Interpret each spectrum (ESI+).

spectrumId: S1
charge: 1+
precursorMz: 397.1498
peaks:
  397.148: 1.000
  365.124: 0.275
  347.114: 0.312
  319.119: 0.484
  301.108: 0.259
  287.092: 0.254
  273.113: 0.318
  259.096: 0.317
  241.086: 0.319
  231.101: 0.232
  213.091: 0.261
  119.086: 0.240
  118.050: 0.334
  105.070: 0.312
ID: Ion C19H25O9+, likely [M+H]+ of C19H24O9; structure open. tR 5.5 min.
Assigned peaks: 397.148 = C19H25O9+ precursor | 365.124 = C18H21O8+ | 347.114 = C18H19O7+ | 319.119 = C17H19O6+ | 301.108 = C17H17O5+ | 287.092 = C16H15O5+ | 273.113 = C16H17O4+ | 259.096 = C15H15O4+ | 231.101 = C14H15O3+ | 213.091 = C14H13O2+ | 119.086 = C9H11+ | 105.070 = C8H9+

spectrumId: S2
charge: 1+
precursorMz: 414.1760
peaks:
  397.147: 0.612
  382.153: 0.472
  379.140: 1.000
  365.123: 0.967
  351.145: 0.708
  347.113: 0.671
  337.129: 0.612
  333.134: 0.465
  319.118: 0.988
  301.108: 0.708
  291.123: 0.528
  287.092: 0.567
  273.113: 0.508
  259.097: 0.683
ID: The ion is C19H28NO9+. tR 5.6 min.
Assigned peaks: 379.140 = C19H23O8+ | 365.123 = C18H21O8+ | 351.145 = C18H23O7+ | 347.113 = C18H19O7+ | 337.129 = C17H21O7+ | 333.134 = C18H21O6+ | 319.118 = C17H19O6+ | 301.108 = C17H17O5+ | 291.123 = C16H19O5+ | 287.092 = C16H15O5+ | 273.113 = C16H17O4+

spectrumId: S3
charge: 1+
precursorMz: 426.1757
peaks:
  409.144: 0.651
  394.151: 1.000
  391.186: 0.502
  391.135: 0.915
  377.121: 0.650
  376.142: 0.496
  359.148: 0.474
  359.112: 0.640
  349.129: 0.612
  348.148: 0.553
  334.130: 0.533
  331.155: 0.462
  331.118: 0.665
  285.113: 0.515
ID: The ion is C20H28NO9+. tR 5.8 min.
Assigned peaks: 394.151 = C19H24NO8+ | 359.112 = C19H19O7+ | 349.129 = C18H21O7+ | 334.130 = C17H20NO6+ | 331.155 = C19H23O5+ | 331.118 = C18H19O6+ | 285.113 = C17H17O4+

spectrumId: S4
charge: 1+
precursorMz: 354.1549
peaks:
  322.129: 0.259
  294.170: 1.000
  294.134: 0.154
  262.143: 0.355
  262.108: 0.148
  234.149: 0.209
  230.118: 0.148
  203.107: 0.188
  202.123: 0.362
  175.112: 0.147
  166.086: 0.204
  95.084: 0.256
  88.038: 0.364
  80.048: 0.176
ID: The ion is C17H24NO7+. tR 5.8 min.
Assigned peaks: 322.129 = C16H20NO6+ | 294.134 = C15H20NO5+ | 262.143 = C15H20NO3+ | 262.108 = C14H16NO4+ | 234.149 = C14H20NO2+ | 230.118 = C14H16NO2+ | 203.107 = C13H15O2+ | 202.123 = C13H16NO+ | 175.112 = C12H15O+ | 166.086 = C9H12NO2+

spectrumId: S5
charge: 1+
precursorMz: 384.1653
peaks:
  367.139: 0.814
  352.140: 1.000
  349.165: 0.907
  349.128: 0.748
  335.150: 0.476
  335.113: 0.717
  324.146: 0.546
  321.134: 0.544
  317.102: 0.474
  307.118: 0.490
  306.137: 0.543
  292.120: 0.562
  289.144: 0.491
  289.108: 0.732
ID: The ion is C18H26NO8+. tR 6.0 min.
Assigned peaks: 367.139 = C18H23O8+ | 352.140 = C17H22NO7+ | 349.128 = C18H21O7+ | 335.113 = C17H19O7+ | 321.134 = C17H21O6+ | 317.102 = C17H17O6+ | 307.118 = C16H19O6+ | 289.144 = C17H21O4+ | 289.108 = C16H17O5+

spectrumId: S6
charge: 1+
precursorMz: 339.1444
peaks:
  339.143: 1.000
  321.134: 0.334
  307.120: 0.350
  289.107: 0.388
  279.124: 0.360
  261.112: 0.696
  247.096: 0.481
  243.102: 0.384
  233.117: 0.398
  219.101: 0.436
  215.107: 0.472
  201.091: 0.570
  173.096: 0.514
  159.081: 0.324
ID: Ion C17H23O7+, likely [M+H]+ of C17H22O7; structure open. tR 5.7 min.
Assigned peaks: 339.143 = C17H23O7+ precursor | 321.134 = C17H21O6+ | 289.107 = C16H17O5+ | 261.112 = C15H17O4+ | 243.102 = C15H15O3+ | 233.117 = C14H17O3+ | 219.101 = C13H15O3+ | 215.107 = C14H15O2+ | 201.091 = C13H13O2+ | 173.096 = C12H13O+ | 159.081 = C11H11O+

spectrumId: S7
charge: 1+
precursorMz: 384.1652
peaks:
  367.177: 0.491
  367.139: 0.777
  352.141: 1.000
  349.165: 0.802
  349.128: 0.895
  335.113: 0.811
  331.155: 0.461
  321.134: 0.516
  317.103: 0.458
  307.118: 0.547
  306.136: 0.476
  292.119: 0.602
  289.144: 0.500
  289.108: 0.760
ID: The ion is C18H26NO8+. tR 5.8 min.
Assigned peaks: 367.139 = C18H23O8+ | 352.141 = C17H22NO7+ | 349.128 = C18H21O7+ | 335.113 = C17H19O7+ | 321.134 = C17H21O6+ | 317.103 = C17H17O6+ | 307.118 = C16H19O6+ | 292.119 = C15H18NO5+ | 289.144 = C17H21O4+ | 289.108 = C16H17O5+

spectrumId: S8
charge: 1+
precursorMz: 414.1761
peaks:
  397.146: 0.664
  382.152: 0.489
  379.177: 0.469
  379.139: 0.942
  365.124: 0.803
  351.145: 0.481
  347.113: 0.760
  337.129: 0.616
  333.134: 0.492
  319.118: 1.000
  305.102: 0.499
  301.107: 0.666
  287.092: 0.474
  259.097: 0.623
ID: The ion is C19H28NO9+. tR 5.9 min.
Assigned peaks: 379.139 = C19H23O8+ | 365.124 = C18H21O8+ | 351.145 = C18H23O7+ | 347.113 = C18H19O7+ | 337.129 = C17H21O7+ | 333.134 = C18H21O6+ | 319.118 = C17H19O6+ | 305.102 = C16H17O6+ | 301.107 = C17H17O5+ | 287.092 = C16H15O5+

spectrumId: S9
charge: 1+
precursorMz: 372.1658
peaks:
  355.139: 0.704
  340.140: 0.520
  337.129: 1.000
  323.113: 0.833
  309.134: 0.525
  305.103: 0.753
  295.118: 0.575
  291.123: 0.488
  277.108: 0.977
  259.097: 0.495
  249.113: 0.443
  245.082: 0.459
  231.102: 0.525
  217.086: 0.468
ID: The ion is C17H26NO8+. tR 5.7 min.
Assigned peaks: 355.139 = C17H23O8+ | 340.140 = C16H22NO7+ | 337.129 = C17H21O7+ | 323.113 = C16H19O7+ | 309.134 = C16H21O6+ | 305.103 = C16H17O6+ | 295.118 = C15H19O6+ | 291.123 = C16H19O5+ | 277.108 = C15H17O5+ | 259.097 = C15H15O4+ | 249.113 = C14H17O4+ | 245.082 = C14H13O4+ | 231.102 = C14H15O3+

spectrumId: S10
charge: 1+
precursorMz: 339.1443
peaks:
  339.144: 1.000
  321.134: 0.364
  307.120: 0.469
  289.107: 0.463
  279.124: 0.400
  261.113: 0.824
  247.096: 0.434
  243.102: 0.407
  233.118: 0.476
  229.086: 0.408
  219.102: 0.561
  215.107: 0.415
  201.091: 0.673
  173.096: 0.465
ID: The ion is C17H23O7+. tR 5.9 min.
Assigned peaks: 339.144 = C17H23O7+ precursor | 321.134 = C17H21O6+ | 289.107 = C16H17O5+ | 279.124 = C15H19O5+ | 261.113 = C15H17O4+ | 243.102 = C15H15O3+ | 233.118 = C14H17O3+ | 229.086 = C14H13O3+ | 219.102 = C13H15O3+ | 215.107 = C14H15O2+ | 201.091 = C13H13O2+ | 173.096 = C12H13O+

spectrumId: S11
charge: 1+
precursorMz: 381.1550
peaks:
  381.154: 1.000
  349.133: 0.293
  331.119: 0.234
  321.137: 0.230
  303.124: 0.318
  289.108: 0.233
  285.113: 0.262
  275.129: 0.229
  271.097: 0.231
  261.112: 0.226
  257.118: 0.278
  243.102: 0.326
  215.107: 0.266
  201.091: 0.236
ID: Ion C19H25O8+, likely [M+H]+ of C19H24O8; structure open. tR 5.8 min.
Assigned peaks: 381.154 = C19H25O8+ precursor | 331.119 = C18H19O6+ | 303.124 = C17H19O5+ | 289.108 = C16H17O5+ | 285.113 = C17H17O4+ | 275.129 = C16H19O4+ | 271.097 = C16H15O4+ | 261.112 = C15H17O4+ | 257.118 = C16H17O3+ | 243.102 = C15H15O3+ | 215.107 = C14H15O2+ | 201.091 = C13H13O2+

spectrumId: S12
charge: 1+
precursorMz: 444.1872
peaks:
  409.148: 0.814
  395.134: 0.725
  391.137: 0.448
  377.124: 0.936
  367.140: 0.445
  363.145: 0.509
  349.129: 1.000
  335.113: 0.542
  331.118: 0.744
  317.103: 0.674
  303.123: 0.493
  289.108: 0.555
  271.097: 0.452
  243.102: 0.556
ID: Ion C20H30NO10+, likely [M+NH4]+ of C20H26O10; structure open. tR 5.7 min.
Assigned peaks: 395.134 = C19H23O9+ | 377.124 = C19H21O8+ | 367.140 = C18H23O8+ | 363.145 = C19H23O7+ | 349.129 = C18H21O7+ | 335.113 = C17H19O7+ | 331.118 = C18H19O6+ | 317.103 = C17H17O6+ | 303.123 = C17H19O5+ | 243.102 = C15H15O3+

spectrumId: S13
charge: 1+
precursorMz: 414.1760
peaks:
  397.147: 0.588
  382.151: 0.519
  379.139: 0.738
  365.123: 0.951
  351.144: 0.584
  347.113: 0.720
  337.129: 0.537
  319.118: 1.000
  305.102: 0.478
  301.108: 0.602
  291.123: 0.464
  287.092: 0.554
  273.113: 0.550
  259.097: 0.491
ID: The ion is C19H28NO9+. tR 6.0 min.
Assigned peaks: 382.151 = C18H24NO8+ | 379.139 = C19H23O8+ | 365.123 = C18H21O8+ | 351.144 = C18H23O7+ | 347.113 = C18H19O7+ | 337.129 = C17H21O7+ | 319.118 = C17H19O6+ | 305.102 = C16H17O6+ | 301.108 = C17H17O5+ | 291.123 = C16H19O5+ | 287.092 = C16H15O5+ | 273.113 = C16H17O4+

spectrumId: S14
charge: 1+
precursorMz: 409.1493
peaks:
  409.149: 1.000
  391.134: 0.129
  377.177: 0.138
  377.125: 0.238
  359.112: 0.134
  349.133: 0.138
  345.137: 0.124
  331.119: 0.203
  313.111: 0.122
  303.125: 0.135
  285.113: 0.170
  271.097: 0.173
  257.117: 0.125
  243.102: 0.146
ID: Ion C20H25O9+, likely [M+H]+ of C20H24O9; structure open. tR 5.6 min.
Assigned peaks: 409.149 = C20H25O9+ precursor | 377.125 = C19H21O8+ | 359.112 = C19H19O7+ | 331.119 = C18H19O6+ | 285.113 = C17H17O4+ | 271.097 = C16H15O4+ | 257.117 = C16H17O3+ | 243.102 = C15H15O3+

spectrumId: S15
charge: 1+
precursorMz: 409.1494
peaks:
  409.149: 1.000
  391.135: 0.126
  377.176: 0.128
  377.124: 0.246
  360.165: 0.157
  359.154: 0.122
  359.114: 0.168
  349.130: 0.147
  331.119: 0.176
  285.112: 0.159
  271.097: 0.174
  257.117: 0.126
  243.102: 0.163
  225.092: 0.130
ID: Ion C20H25O9+, likely [M+H]+ of C20H24O9; structure open. tR 5.7 min.
Assigned peaks: 409.149 = C20H25O9+ precursor | 377.124 = C19H21O8+ | 359.114 = C19H19O7+ | 331.119 = C18H19O6+ | 285.112 = C17H17O4+ | 271.097 = C16H15O4+ | 257.117 = C16H17O3+ | 243.102 = C15H15O3+ | 225.092 = C15H13O2+

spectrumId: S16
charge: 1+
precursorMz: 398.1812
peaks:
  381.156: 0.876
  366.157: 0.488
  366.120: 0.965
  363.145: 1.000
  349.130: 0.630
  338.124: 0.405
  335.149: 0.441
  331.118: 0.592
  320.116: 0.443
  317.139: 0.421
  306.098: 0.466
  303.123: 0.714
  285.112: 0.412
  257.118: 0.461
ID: The ion is C19H28NO8+. tR 5.6 min.
Assigned peaks: 381.156 = C19H25O8+ | 363.145 = C19H23O7+ | 338.124 = C16H20NO7+ | 335.149 = C18H23O6+ | 331.118 = C18H19O6+ | 317.139 = C18H21O5+ | 303.123 = C17H19O5+ | 285.112 = C17H17O4+ | 257.118 = C16H17O3+

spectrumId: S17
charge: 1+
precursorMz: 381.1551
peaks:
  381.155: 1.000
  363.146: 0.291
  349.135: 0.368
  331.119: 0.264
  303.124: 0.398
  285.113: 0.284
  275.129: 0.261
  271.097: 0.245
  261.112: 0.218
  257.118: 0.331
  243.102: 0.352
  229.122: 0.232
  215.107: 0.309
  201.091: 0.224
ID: Ion C19H25O8+, likely [M+H]+ of C19H24O8; structure open. tR 5.6 min.
Assigned peaks: 381.155 = C19H25O8+ precursor | 331.119 = C18H19O6+ | 303.124 = C17H19O5+ | 285.113 = C17H17O4+ | 271.097 = C16H15O4+ | 261.112 = C15H17O4+ | 257.118 = C16H17O3+ | 243.102 = C15H15O3+ | 229.122 = C15H17O2+ | 215.107 = C14H15O2+ | 201.091 = C13H13O2+

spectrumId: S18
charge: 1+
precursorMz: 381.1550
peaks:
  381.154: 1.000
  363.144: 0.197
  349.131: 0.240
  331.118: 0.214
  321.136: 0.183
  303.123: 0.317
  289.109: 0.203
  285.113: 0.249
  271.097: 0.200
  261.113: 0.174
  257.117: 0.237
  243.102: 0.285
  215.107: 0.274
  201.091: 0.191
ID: The ion is C19H25O8+. tR 5.9 min.
Assigned peaks: 381.154 = C19H25O8+ precursor | 363.144 = C19H23O7+ | 331.118 = C18H19O6+ | 303.123 = C17H19O5+ | 285.113 = C17H17O4+ | 271.097 = C16H15O4+ | 261.113 = C15H17O4+ | 257.117 = C16H17O3+ | 243.102 = C15H15O3+ | 215.107 = C14H15O2+ | 201.091 = C13H13O2+

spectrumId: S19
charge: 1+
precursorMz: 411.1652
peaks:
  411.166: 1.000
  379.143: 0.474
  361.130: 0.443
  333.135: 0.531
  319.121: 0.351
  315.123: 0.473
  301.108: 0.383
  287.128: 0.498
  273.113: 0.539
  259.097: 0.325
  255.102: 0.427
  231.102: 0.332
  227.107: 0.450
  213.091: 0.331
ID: The ion is C20H27O9+. tR 5.8 min.
Assigned peaks: 411.166 = C20H27O9+ precursor | 361.130 = C19H21O7+ | 333.135 = C18H21O6+ | 315.123 = C18H19O5+ | 301.108 = C17H17O5+ | 287.128 = C17H19O4+ | 273.113 = C16H17O4+ | 259.097 = C15H15O4+ | 231.102 = C14H15O3+ | 227.107 = C15H15O2+ | 213.091 = C14H13O2+

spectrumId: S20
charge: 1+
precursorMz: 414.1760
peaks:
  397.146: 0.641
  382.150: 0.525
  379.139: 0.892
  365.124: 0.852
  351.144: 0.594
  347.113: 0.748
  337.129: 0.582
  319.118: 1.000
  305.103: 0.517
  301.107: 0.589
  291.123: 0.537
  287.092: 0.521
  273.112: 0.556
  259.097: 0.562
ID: The ion is C19H28NO9+. tR 5.8 min.
Assigned peaks: 382.150 = C18H24NO8+ | 379.139 = C19H23O8+ | 365.124 = C18H21O8+ | 351.144 = C18H23O7+ | 347.113 = C18H19O7+ | 337.129 = C17H21O7+ | 319.118 = C17H19O6+ | 305.103 = C16H17O6+ | 301.107 = C17H17O5+ | 291.123 = C16H19O5+ | 287.092 = C16H15O5+ | 273.112 = C16H17O4+

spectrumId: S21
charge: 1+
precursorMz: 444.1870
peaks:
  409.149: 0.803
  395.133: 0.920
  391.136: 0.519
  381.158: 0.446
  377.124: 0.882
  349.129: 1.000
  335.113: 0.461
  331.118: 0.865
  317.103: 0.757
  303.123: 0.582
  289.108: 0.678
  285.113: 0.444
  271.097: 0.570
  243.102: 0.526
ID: Ion C20H30NO10+, likely [M+NH4]+ of C20H26O10; structure open. tR 5.6 min.
Assigned peaks: 409.149 = C20H25O9+ | 395.133 = C19H23O9+ | 377.124 = C19H21O8+ | 349.129 = C18H21O7+ | 335.113 = C17H19O7+ | 331.118 = C18H19O6+ | 317.103 = C17H17O6+ | 303.123 = C17H19O5+ | 285.113 = C17H17O4+ | 243.102 = C15H15O3+

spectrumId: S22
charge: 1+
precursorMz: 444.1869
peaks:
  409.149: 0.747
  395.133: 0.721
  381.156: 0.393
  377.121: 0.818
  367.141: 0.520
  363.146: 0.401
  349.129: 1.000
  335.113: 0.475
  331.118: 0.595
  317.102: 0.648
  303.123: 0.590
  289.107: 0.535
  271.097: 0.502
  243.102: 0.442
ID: The ion is C20H30NO10+. tR 5.8 min.
Assigned peaks: 409.149 = C20H25O9+ | 395.133 = C19H23O9+ | 381.156 = C19H25O8+ | 349.129 = C18H21O7+ | 335.113 = C17H19O7+ | 331.118 = C18H19O6+ | 317.102 = C17H17O6+ | 303.123 = C17H19O5+ | 243.102 = C15H15O3+

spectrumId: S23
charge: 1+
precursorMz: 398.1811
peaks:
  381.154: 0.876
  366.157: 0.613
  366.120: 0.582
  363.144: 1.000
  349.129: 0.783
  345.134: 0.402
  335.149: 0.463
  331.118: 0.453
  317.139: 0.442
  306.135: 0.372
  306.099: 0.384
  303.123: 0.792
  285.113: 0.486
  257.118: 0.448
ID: The ion is C19H28NO8+. tR 5.9 min.
Assigned peaks: 381.154 = C19H25O8+ | 363.144 = C19H23O7+ | 349.129 = C18H21O7+ | 345.134 = C19H21O6+ | 335.149 = C18H23O6+ | 331.118 = C18H19O6+ | 317.139 = C18H21O5+ | 306.135 = C16H20NO5+ | 303.123 = C17H19O5+ | 285.113 = C17H17O4+ | 257.118 = C16H17O3+

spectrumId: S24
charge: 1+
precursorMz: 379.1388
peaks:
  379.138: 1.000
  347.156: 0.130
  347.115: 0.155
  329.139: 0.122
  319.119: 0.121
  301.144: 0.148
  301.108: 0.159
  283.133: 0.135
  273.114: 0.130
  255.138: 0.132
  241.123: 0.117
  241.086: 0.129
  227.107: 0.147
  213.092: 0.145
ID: The ion is C19H23O8+. tR 6.0 min.
Assigned peaks: 379.138 = C19H23O8+ precursor | 319.119 = C17H19O6+ | 301.144 = C18H21O4+ | 301.108 = C17H17O5+ | 283.133 = C18H19O3+ | 255.138 = C17H19O2+ | 241.123 = C16H17O2+ | 241.086 = C15H13O3+ | 227.107 = C15H15O2+ | 213.092 = C14H13O2+

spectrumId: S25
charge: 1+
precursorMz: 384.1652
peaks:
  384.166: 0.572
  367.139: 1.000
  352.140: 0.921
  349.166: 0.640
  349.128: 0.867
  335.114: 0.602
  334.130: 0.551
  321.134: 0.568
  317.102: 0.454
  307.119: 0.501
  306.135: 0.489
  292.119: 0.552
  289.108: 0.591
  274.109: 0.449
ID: The ion is C18H26NO8+. tR 5.6 min.
Assigned peaks: 384.166 = C18H26NO8+ precursor | 367.139 = C18H23O8+ | 352.140 = C17H22NO7+ | 349.128 = C18H21O7+ | 335.114 = C17H19O7+ | 321.134 = C17H21O6+ | 317.102 = C17H17O6+ | 307.119 = C16H19O6+ | 289.108 = C16H17O5+

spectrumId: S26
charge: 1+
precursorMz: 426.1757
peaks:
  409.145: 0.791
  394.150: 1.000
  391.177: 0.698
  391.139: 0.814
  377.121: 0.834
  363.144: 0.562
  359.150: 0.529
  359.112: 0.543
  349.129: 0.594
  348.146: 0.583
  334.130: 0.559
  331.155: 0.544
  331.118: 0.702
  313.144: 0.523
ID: The ion is C20H28NO9+. tR 5.9 min.
Assigned peaks: 394.150 = C19H24NO8+ | 391.139 = C20H23O8+ | 363.144 = C19H23O7+ | 349.129 = C18H21O7+ | 331.155 = C19H23O5+ | 331.118 = C18H19O6+ | 313.144 = C19H21O4+

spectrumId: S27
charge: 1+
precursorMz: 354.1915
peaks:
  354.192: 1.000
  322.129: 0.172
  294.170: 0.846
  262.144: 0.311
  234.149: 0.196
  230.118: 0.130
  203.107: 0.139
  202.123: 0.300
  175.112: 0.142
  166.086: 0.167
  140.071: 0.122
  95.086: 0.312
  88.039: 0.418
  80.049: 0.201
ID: Ion C18H28NO6+, likely [M+H]+ of C18H27NO6; structure open. tR 5.8 min.
Assigned peaks: 354.192 = C18H28NO6+ precursor | 294.170 = C16H24NO4+ | 262.144 = C15H20NO3+ | 234.149 = C14H20NO2+ | 203.107 = C13H15O2+ | 202.123 = C13H16NO+ | 175.112 = C12H15O+ | 166.086 = C9H12NO2+ | 140.071 = C7H10NO2+ | 95.086 = C7H11+ | 88.039 = C3H6NO2+ | 80.049 = C5H6N+
Structure candidates for C18H27NO6 [M+H]+, most likely first: COC(=O)CC1C(C(C)=CC=CC(C)C(=O)OC)CNC1C(=O)OC (in silico): 14% | none of these: 86%

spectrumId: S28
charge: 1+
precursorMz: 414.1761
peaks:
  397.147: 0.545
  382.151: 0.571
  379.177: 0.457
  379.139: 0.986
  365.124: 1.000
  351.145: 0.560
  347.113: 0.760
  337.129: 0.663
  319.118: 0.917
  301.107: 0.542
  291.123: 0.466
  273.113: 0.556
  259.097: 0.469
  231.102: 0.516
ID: The ion is C19H28NO9+. tR 5.7 min.
Assigned peaks: 382.151 = C18H24NO8+ | 379.139 = C19H23O8+ | 365.124 = C18H21O8+ | 351.145 = C18H23O7+ | 347.113 = C18H19O7+ | 337.129 = C17H21O7+ | 319.118 = C17H19O6+ | 301.107 = C17H17O5+ | 291.123 = C16H19O5+ | 273.113 = C16H17O4+ | 231.102 = C14H15O3+

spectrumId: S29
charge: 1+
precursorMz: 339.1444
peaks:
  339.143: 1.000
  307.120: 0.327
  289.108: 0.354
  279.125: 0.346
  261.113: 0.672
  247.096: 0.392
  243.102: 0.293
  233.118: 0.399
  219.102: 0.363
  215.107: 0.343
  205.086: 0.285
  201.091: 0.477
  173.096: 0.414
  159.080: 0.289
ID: The ion is C17H23O7+. tR 6.0 min.
Assigned peaks: 339.143 = C17H23O7+ precursor | 289.108 = C16H17O5+ | 261.113 = C15H17O4+ | 247.096 = C14H15O4+ | 243.102 = C15H15O3+ | 233.118 = C14H17O3+ | 219.102 = C13H15O3+ | 215.107 = C14H15O2+ | 205.086 = C12H13O3+ | 201.091 = C13H13O2+ | 173.096 = C12H13O+ | 159.080 = C11H11O+

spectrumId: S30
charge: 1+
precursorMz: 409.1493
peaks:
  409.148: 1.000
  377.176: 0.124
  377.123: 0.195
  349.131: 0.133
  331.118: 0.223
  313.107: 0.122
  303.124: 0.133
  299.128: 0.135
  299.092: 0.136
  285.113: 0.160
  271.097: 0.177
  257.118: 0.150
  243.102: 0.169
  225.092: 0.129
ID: Ion C20H25O9+, likely [M+H]+ of C20H24O9; structure open. tR 5.8 min.
Assigned peaks: 409.148 = C20H25O9+ precursor | 377.123 = C19H21O8+ | 331.118 = C18H19O6+ | 313.107 = C18H17O5+ | 303.124 = C17H19O5+ | 299.128 = C18H19O4+ | 299.092 = C17H15O5+ | 285.113 = C17H17O4+ | 271.097 = C16H15O4+ | 257.118 = C16H17O3+ | 243.102 = C15H15O3+ | 225.092 = C15H13O2+

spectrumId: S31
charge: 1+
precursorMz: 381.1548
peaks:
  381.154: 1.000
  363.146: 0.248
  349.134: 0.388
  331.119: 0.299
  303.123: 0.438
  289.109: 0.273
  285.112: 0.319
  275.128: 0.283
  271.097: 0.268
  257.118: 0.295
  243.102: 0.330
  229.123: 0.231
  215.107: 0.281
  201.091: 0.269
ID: Ion C19H25O8+, likely [M+H]+ of C19H24O8; structure open. tR 5.7 min.
Assigned peaks: 381.154 = C19H25O8+ precursor | 331.119 = C18H19O6+ | 303.123 = C17H19O5+ | 285.112 = C17H17O4+ | 275.128 = C16H19O4+ | 271.097 = C16H15O4+ | 257.118 = C16H17O3+ | 243.102 = C15H15O3+ | 229.123 = C15H17O2+ | 215.107 = C14H15O2+ | 201.091 = C13H13O2+

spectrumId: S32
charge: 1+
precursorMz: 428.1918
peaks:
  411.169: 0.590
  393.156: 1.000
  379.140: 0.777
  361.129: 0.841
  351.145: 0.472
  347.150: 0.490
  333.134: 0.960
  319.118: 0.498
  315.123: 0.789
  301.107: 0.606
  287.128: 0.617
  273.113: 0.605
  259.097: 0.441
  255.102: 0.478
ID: Ion C20H30NO9+, likely [M+NH4]+ of C20H26O9; structure open. tR 6.0 min.
Assigned peaks: 393.156 = C20H25O8+ | 379.140 = C19H23O8+ | 361.129 = C19H21O7+ | 351.145 = C18H23O7+ | 347.150 = C19H23O6+ | 333.134 = C18H21O6+ | 319.118 = C17H19O6+ | 315.123 = C18H19O5+ | 301.107 = C17H17O5+ | 287.128 = C17H19O4+

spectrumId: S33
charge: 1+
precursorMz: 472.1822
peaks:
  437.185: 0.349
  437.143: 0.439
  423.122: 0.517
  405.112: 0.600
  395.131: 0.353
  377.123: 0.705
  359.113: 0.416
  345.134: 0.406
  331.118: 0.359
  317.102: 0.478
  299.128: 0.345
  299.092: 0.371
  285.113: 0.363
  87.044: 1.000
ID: The ion is C21H30NO11+. tR 5.7 min.
Assigned peaks: 377.123 = C19H21O8+ | 359.113 = C19H19O7+ | 345.134 = C19H21O6+ | 331.118 = C18H19O6+ | 299.128 = C18H19O4+ | 87.044 = C4H7O2+

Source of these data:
Source given for the study: environmental samples
Acquired on: Q Exactive
Material: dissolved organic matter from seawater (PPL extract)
Extract: solid phase extraction (PPL), methanol
Method: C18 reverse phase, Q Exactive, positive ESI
Setting: Station M
Study: Lab ETNP 2017 and 2018
Repository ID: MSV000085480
